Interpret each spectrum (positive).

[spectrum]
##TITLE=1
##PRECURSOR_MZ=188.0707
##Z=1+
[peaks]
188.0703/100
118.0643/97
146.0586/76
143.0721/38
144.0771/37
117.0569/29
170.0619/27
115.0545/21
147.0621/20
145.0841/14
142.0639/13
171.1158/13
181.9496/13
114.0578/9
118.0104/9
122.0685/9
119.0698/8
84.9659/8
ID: Composition C11H10NO2+; not identified further. Likely class: Indoles and derivatives. Elutes at 0.9 min.
Annotated peaks: 115.0545: C9H7+ (loss of C2H3NO2); 118.0643: C8H8N+ (loss of C3H2O2); 142.0639: C10H8N+ (loss of CH2O2); 146.0586: C9H8NO+ (loss of C2H2O); 188.0703: precursor

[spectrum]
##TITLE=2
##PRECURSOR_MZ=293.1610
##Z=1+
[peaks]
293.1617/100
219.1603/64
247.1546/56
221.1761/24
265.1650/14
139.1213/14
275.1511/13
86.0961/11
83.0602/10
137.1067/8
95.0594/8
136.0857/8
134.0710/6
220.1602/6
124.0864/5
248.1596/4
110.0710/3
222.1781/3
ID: Composition C14H21N4O3+; not identified further. Likely class: Carboxylic acids and derivatives. Elutes at 0.9 min.
Chance of each structure for C14H20N4O3 [M+H]+: CC(C)CC1NC=CN(C(Cc2cnc[nH]2)C(=O)O)C1=O (in silico) (0.10); none of these (0.90)
Annotated peaks: 83.0602: C4H7N2+; 86.0961: C5H12N+; 95.0594: C5H7N2+; 110.0710: C5H8N3+; 124.0864: C6H10N3+; 134.0710: C7H8N3+; 136.0857: C7H10N3+; 137.1067: C8H13N2+; 139.1213: C8H15N2+; 219.1603: C12H19N4+ (loss of C2H2O3); 221.1761: C12H21N4+ (loss of C2O3); 247.1546: C13H19N4O+ (loss of CH2O2); 265.1650: C13H21N4O2+ (loss of CO); 275.1511: C14H19N4O2+ (loss of H2O); 293.1617: precursor

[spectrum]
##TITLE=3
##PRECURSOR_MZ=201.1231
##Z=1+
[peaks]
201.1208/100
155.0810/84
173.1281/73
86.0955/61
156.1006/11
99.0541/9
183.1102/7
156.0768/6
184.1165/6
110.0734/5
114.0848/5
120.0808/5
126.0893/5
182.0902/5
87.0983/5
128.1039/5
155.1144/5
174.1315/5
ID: Composition C9H17N2O3+; not identified further. Likely class: Carboxylic acids and derivatives. Elutes at 0.9 min.
Annotated peaks: 86.0955: C5H12N+; 99.0541: C4H7N2O+; 120.0808: C8H10N+ (loss of CH7NO3); 155.0810: C7H11N2O2+ (loss of C2H6O); 156.1006: C8H14NO2+ (loss of CH3NO); 173.1281: C8H17N2O2+ (loss of CO); 201.1208: precursor

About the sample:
Sample origin: Escherichia coli
Instrument: maXis 4G
Sample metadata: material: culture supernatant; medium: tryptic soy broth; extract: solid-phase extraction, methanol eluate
Dataset: AMG Bloom Attack
MassIVE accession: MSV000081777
